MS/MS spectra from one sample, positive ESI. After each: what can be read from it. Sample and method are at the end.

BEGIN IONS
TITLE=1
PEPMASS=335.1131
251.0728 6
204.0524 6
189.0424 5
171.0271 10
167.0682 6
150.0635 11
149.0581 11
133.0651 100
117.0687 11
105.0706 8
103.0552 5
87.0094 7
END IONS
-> Unassigned. tR 4.0 min.

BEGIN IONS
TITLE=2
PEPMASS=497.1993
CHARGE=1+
497.1984 79 C22H34NaO11+ precursor
495.1884 10
454.2144 14
453.2084 43 C21H34NaO9+ (loss of CO2)
451.1865 9
411.2012 13 C21H31O8+ (loss of CH3NaO3)
290.0598 11
289.0529 100 C9H14NaO9+
271.0538 11
245.0622 16
181.0500 8 C9H9O4+
177.0564 14
176.0793 10
127.0395 14 C6H7O3+
END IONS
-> Ion C22H34NaO11+, likely [M+Na]+ of C22H34O11; structure open. tR 4.1 min.

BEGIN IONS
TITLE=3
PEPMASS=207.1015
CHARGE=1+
177.0887 6
177.0553 15 C10H9O3+ (loss of C2H6)
176.0832 63 C11H12O2+•
175.0754 10 C11H11O2+ (loss of CH4O)
163.0748 6 C10H11O2+ (loss of C2H4O)
162.0643 9
161.0596 100 C10H9O2+ (loss of C2H6O)
149.0592 16 C9H9O2+ (loss of C3H6O)
145.0640 6 C10H9O+ (loss of C2H6O2)
133.0645 42 C9H9O+ (loss of C3H6O2)
131.0490 11 C9H7O+ (loss of C3H8O2)
129.0334 7 C9H5O+ (loss of C3H10O2)
115.0541 7 C9H7+ (loss of C3H8O3)
105.0699 8 C8H9+
END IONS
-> Level 3: related to the [M+H-H2O]+ ion of 3,4,5-Trimethoxycinnamic acid, COc1cc(C=CC(=O)O)cc(OC)c1OC, with +H2 -O (-13.9793 Da). (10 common, 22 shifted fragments) That gives C12H15O3+. The scaffold is a hypothesis. tR 4.2 min.

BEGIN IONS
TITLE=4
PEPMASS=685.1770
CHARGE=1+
318.0685 18
317.0656 100 C16H13O7+
302.0418 4
207.0652 13 C11H11O4+
163.0390 4 C9H7O3+
END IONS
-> Ion formula C33H33O16+; adduct and structure open. tR 4.4 min.

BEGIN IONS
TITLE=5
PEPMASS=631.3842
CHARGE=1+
469.3307 22 C30H45O4+
451.3212 38 C30H43O3+
423.3250 26 C29H43O2+
407.3303 31 C29H43O+
406.3191 33
405.3152 100 C29H41O+
249.1492 28 C15H21O3+
219.1744 25 C15H23O+
213.1623 29
203.1417 30
201.1632 52 C15H21+
199.1478 30 C15H19+
187.1479 41 C14H19+
185.1323 19 C14H17+
END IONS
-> Ion formula C36H55O9+; adduct and structure open. tR 4.4 min.

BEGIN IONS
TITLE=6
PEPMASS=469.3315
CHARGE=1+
405.3174 20
291.0820 11
219.1755 10
203.1448 17
201.1660 13
199.1463 15
187.1495 18
185.1346 24
173.1329 20 C13H17+
159.1178 14 C12H15+
147.0443 100 C9H7O2+
133.1015 19 C10H13+
121.1004 14 C9H13+
107.0848 12 C8H11+
END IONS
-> Ion formula C30H45O4+; adduct and structure open. tR 4.4 min.

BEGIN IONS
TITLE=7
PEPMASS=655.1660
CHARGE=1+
318.0693 19
317.0658 100 C16H13O7+
302.0421 6
177.0548 11 C10H9O3+
END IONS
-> Ion formula C32H31O15+; adduct and structure open. Class: Flavonoids. tR 4.5 min.

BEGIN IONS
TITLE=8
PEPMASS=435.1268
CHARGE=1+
435.1258 92 C19H24NaO10+ precursor
392.1376 15
391.1365 100 C18H24NaO8+ (loss of CO2)
350.1325 5
349.1265 25 C16H22NaO7+ (loss of C3H2O3)
271.0426 10 C9H12NaO8+
237.0270 6
227.0515 7
186.0654 7
END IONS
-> Ion C19H24NaO10+, likely [M+Na]+ of C19H24O10; structure open. tR 4.5 min.
Possible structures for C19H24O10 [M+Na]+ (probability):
  C=CCc1ccc(OC2OC(COC(=O)CC(=O)O)C(O)C(O)C2O)c(OC)c1 34%
  not listed 66%

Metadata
Source given for the study: food metagenome
Acquired on: maXis
Preparation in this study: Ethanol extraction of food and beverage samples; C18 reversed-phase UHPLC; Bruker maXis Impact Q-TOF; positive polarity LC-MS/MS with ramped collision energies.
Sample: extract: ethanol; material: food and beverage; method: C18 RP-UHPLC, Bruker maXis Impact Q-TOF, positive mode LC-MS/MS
Data set: Global Foodomics dataset 3500
